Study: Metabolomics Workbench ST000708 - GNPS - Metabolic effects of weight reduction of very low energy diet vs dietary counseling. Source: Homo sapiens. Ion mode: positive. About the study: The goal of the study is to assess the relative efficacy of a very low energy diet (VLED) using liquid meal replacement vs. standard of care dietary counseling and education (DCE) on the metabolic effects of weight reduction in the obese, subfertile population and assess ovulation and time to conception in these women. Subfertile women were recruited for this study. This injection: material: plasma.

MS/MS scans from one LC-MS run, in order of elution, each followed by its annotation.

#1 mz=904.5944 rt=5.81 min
• 341.3054:6 C21H41O3+
• 627.5341:100 C41H71O4+
• 887.5633:17 C47H84O13P+ (NH3 lost)
• 904.5900:17 precursor
Interpretation: Ion C47H87NO13P+, likely [M+NH4]+ of C47H83O13P; structure open. Likely class: Glycerophospholipids.

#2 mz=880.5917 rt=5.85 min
• 521.5005:1
• 599.5101:1
• 603.5333:100 C39H71O4+
• 780.5319:3
• 845.6189:2
• 862.6308:2
• 863.5690:18 C45H84O13P+ (NH3 lost)
• 863.6282:8
• 880.5914:39 precursor
Interpretation: Lipid: PI 36:2 (C45H83O13P, [M+NH4]+).

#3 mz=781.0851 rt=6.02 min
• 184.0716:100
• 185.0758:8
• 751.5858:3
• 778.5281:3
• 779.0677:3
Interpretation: Unknown.

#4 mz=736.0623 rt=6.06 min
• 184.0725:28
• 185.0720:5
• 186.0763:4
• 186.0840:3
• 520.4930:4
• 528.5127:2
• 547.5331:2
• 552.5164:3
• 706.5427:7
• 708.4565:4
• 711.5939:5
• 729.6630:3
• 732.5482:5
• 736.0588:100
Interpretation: No confident match or formula.

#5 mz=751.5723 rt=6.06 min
• 528.5131:1
• 568.5067:17
• 692.4993:28 C38H72NNaO6P+ (C3H9N lost)
• 749.1741:1
• 751.5727:100 precursor
Interpretation: [M+Na]+ of SM 36:2;O2, C41H81N2O6P.

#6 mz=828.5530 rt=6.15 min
• 184.0717:1
• 623.5026:1
• 645.4858:15
• 769.4774:17 C43H71NaO8P+ (C3H9N lost)
• 825.9075:1
• 828.5507:100 precursor
Interpretation: Ion C46H80NNaO8P+, likely [M+Na]+ of C46H80NO8P; structure open. Likely class: Glycerophospholipids.

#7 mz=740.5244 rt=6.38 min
• 313.2730:10 C19H37O3+
• 330.2789:1
• 599.5032:100 C39H67O4+
• 740.5222:68 precursor
Interpretation: Composition C41H75NO8P+; not identified further. Likely class: Glycerophospholipids.

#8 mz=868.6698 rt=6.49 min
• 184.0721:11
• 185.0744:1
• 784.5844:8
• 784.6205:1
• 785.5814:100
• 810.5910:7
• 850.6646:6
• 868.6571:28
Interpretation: Unknown.

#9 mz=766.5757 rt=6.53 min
• 124.9996:1
• 184.0732:27 C5H15NO4P+
• 339.2913:1
• 480.3452:1
• 526.3287:2 C28H49NO6P+
• 625.5206:12 C41H69O4+
• 764.1318:2
• 766.5748:100 precursor
Interpretation: Level 3: PC O-36:5 | C44H80NO7P | [M+H]+. Sum composition; the individual chains are not resolved.

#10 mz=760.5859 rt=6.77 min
• 86.0980:1
• 125.0003:4 C2H6O4P+
• 166.0629:1
• 184.0736:30 C5H15NO4P+
• 184.8580:2
• 184.9647:2
• 185.0667:2
• 185.1698:2
• 478.3316:1
• 496.3420:2 C24H51NO7P+
• 504.3467:1
• 577.5208:1
• 758.1633:7
• 760.5868:100 precursor
Interpretation: Level 3: PC 34:1 | C42H82NO8P | [M+H]+.

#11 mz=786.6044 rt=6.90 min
• 86.0968:2 C5H12N+
• 124.9988:4 C2H6O4P+
• 166.0620:1
• 184.0718:28 C9H12O4+•
• 184.8581:3
• 184.9656:2
• 185.0636:3
• 185.1674:2
• 502.3288:1 C26H49NO6P+
• 506.3600:1
• 524.3702:3 C26H55NO7P+
• 603.5327:1 C39H71O4+
• 784.0929:9
• 786.5982:100 precursor
Interpretation: PC 36:2, C44H84NO8P, [M+H]+; phosphatidylcholine by its class-specific fragments.

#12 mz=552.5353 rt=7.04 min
• 252.2680:7 C17H34N+
• 264.2682:75 C18H34N+
• 270.2795:2
• 282.2779:11 C18H36NO+
• 504.5146:3
• 516.5131:9 C35H66NO+ (2 H2O lost)
• 534.5250:100 C35H68NO2+ (H2O lost)
• 552.5331:24 precursor
Interpretation: ceramide; Cer 18:1;O2/17:0; C35H69NO3; [M+H]+.

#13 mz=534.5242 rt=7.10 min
• 252.2687:12 C17H34N+
• 264.2690:100 C18H34N+
• 270.2790:2
• 282.2796:17 C18H36NO+
• 504.5157:5 C34H66NO+ (CH2O lost)
• 516.5154:16 C35H66NO+ (H2O lost)
• 532.8270:2
• 534.5259:100 precursor
Interpretation: Composition C35H68NO2+; not identified further. Likely class: Sphingolipids.

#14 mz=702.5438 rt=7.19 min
• 266.2794:1
• 279.2679:1
• 311.2592:4 C19H35O3+
• 313.2730:6 C19H37O3+
• 313.2965:1
• 339.2883:37 C21H39O3+
• 364.2625:17
• 390.2815:4
• 392.2948:2 C20H43NO4P+
• 462.3118:1
• 561.5239:12 C37H69O3+
• 684.5308:1
• 700.2938:2
• 702.5447:100 precursor
Interpretation: Ion C39H77NO7P+, likely [M+H]+ of C39H76NO7P; structure open. Likely class: Glycerophospholipids.

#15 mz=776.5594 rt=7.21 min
• 184.0727:4 C5H15NO4P+
• 185.0732:1
• 307.2984:1
• 385.2728:24
• 392.2933:12
• 508.2885:1
• 635.5396:6 C43H71O3+
• 776.5655:100 precursor
Interpretation: Level 4: C45H79NO7P+.

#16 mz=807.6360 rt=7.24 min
• 184.0725:1
• 579.5251:1
• 624.5638:14
• 720.5546:1
• 748.5605:21 C42H80NNaO6P+ (C3H9N lost)
• 805.0540:1
• 807.6332:100 precursor
Interpretation: [M+Na]+ of SM 40:2;O2, C45H89N2O6P.

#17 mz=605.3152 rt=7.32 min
• 213.1631:1 C16H21+
• 215.1422:3 C15H19O+
• 223.0510:6 C11H12O3P+
• 241.0626:2
• 243.1734:2 C17H23O+
• 271.2054:8 C19H27O+
• 279.1144:20 C15H20O3P+
• 297.1239:3
• 335.1770:16 C19H28O3P+
• 343.0845:3
• 361.0975:1
• 493.1885:3
• 549.2520:4
• 605.3152:100 precursor
Interpretation: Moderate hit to Bis (2,4-di-tert-butylphenyl) pentaerythritol diphosphite, CC(C)(C)c1ccc(OP2OCC3(CO2)COP(Oc2ccc(C(C)(C)C)cc2C(C)(C)C)OC3)c(C(C)(C)C)c1; C33H50O6P2 as [M+H]+. The formula is firmer than the structure.

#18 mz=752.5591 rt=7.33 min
• 203.1781:1
• 269.2230:1
• 294.3156:1 C20H40N+
• 307.2979:1
• 361.2732:32 C23H37O3+
• 369.3518:1 C27H45+
• 392.2939:24
• 466.3333:1
• 484.2813:2 C25H43NO6P+
• 611.5415:10 C41H71O3+
• 734.5511:2 C43H77NO6P+ (H2O lost)
• 752.5605:100 precursor
Interpretation: [M+H]+ of PE O-38:5, C43H78NO7P.

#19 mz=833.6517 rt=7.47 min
• 184.0729:2
• 185.0762:1
• 650.5826:13
• 774.5772:19 C44H82NNaO6P+ (C3H9N lost)
• 830.9908:1
• 833.6516:100 precursor
Interpretation: [M+Na]+ of SM 42:3;O2, C47H91N2O6P.

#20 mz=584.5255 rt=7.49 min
• 285.2451:9
• 311.2591:11 C19H35O3+
• 313.2737:12 C19H37O3+
• 339.2879:8 C21H39O3+
• 341.3072:1
• 549.4890:100 C35H65O4+ (H2O + NH3 lost)
• 567.4967:4
• 584.5239:19 precursor
Interpretation: Ion C35H70NO5+, likely [M+NH4]+ of C35H66O5; structure open. Likely class: Glycerolipids.

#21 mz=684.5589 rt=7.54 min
• 269.2210:5
• 293.2312:5 C15H33O5+
• 311.2345:12
• 337.2704:14
• 337.2854:8
• 339.2898:99 C21H39O3+
• 385.2756:15 C25H37O3+
• 411.3100:8 C24H43O5+
• 523.4709:9 C33H63O4+
• 649.5210:42 C43H69O4+ (H2O + NH3 lost)
• 649.5588:5
• 667.4679:18
• 667.5312:37 C43H71O5+ (NH3 lost)
• 684.5654:100
Interpretation: Fragments are those of a diacylglycerol. Mass fits DG 18:1_22:6, C43H70O5, as [M+NH4]+.

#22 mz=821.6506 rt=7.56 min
• 638.5842:11
• 762.5756:22 C43H82NNaO6P+ (C3H9N lost)
• 819.0419:1
• 821.6503:100 precursor
Interpretation: Ion C46H91N2NaO6P+, likely [M+Na]+ of C46H91N2O6P; structure open. Likely class: Sphingolipids.

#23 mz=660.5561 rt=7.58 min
• 131.0837:3
• 203.1832:5
• 269.2239:6
• 287.2366:12 C20H31O+
• 313.2759:6
• 337.2750:24 C21H37O3+
• 339.2888:88 C21H39O3+
• 361.2766:16 C26H35N+•
• 369.3522:7 C27H45+
• 387.2998:3
• 551.4848:3
• 625.5182:35 C41H69O4+ (H2O + NH3 lost)
• 643.5282:44 C41H71O5+ (NH3 lost)
• 660.5577:100 precursor
Interpretation: [M+NH4]+ of DG 18:1_20:4, C41H70O5 (rule-based lipid annotation).

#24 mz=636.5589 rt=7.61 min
• 121.1012:1
• 245.2266:1
• 263.2398:3
• 337.2726:46 C21H37O3+
• 339.2892:52 C21H39O3+
• 527.4615:1
• 545.4797:1
• 601.5179:100 C39H69O4+ (H2O + NH3 lost)
• 619.5298:24 C39H71O5+ (NH3 lost)
• 636.5543:66 precursor
Interpretation: Lipid: DG 18:1_18:2 (C39H70O5, [M+NH4]+).

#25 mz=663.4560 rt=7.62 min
• 327.0781:1
• 383.1401:4 C22H24O4P+
• 439.2046:12 C26H32O4P+
• 495.2661:39 C30H40O4P+
• 551.3284:40 C34H48O4P+
• 607.3906:52 C38H56O4P+ (C4H8 lost)
• 661.3454:1
• 663.4526:100 precursor
Interpretation: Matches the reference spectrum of Tris(2,4-di-tert-butylphenyl)phosphate. Formula C42H63O4P, ion [M+H]+, structure CC(C)(C)c1ccc(OP(=O)(Oc2ccc(C(C)(C)C)cc2C(C)(C)C)Oc2ccc(C(C)(C)C)cc2C(C)(C)C)c(C(C)(C)C)c1.

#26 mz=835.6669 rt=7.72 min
• 652.6010:13
• 776.5936:22 C44H84NNaO6P+ (C3H9N lost)
• 833.0084:1
• 835.6677:100 precursor
Interpretation: [M+Na]+ of SM 42:2;O2, C47H93N2O6P.

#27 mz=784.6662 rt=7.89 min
• 184.0726:20 C9H12O4+•
• 236.2373:2
• 252.2688:2
• 264.2675:22 C18H34N+
• 282.2791:3
• 574.5876:1
• 574.6188:2
• 586.5971:12
• 601.5262:2
• 604.6002:44 C40H78NO2+
• 622.6124:6 C40H80NO3+
• 643.6017:2
• 766.6540:100 C46H88NO7+ (H2O lost)
• 782.0965:2
Interpretation: Ion C46H90NO8+, likely [M+H]+ of C46H89NO8; structure open.

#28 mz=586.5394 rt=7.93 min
• 239.2386:1
• 257.2465:1
• 285.2419:2
• 313.2733:30 C19H37O3+
• 341.3043:2
• 369.3527:3
• 549.7479:1
• 551.5026:100 C35H67O4+ (H2O + NH3 lost)
• 569.5164:3
• 586.5365:13 precursor
Interpretation: [M+NH4]+ of DG 16:0_16:0, C35H68O5 (rule-based lipid annotation).

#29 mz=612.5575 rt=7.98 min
• 239.2372:1
• 265.2519:1
• 313.2740:54 C19H37O3+
• 339.2898:51 C21H39O3+
• 341.3053:1
• 577.5198:100 C37H69O4+ (H2O + NH3 lost)
• 595.5288:8 C37H71O5+ (NH3 lost)
• 612.5566:34 precursor
Interpretation: diacylglycerol; DG 16:0_18:1; C37H70O5; [M+NH4]+.

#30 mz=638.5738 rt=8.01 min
• 247.2421:1
• 265.2527:2
• 339.2896:100 C21H39O3+
• 603.5344:93 C39H71O4+ (H2O + NH3 lost)
• 621.5439:11 C39H73O5+ (NH3 lost)
• 638.5717:42 precursor
Interpretation: Fragments are those of a diacylglycerol. Mass fits DG 18:1_18:1, C39H72O5, as [M+NH4]+.
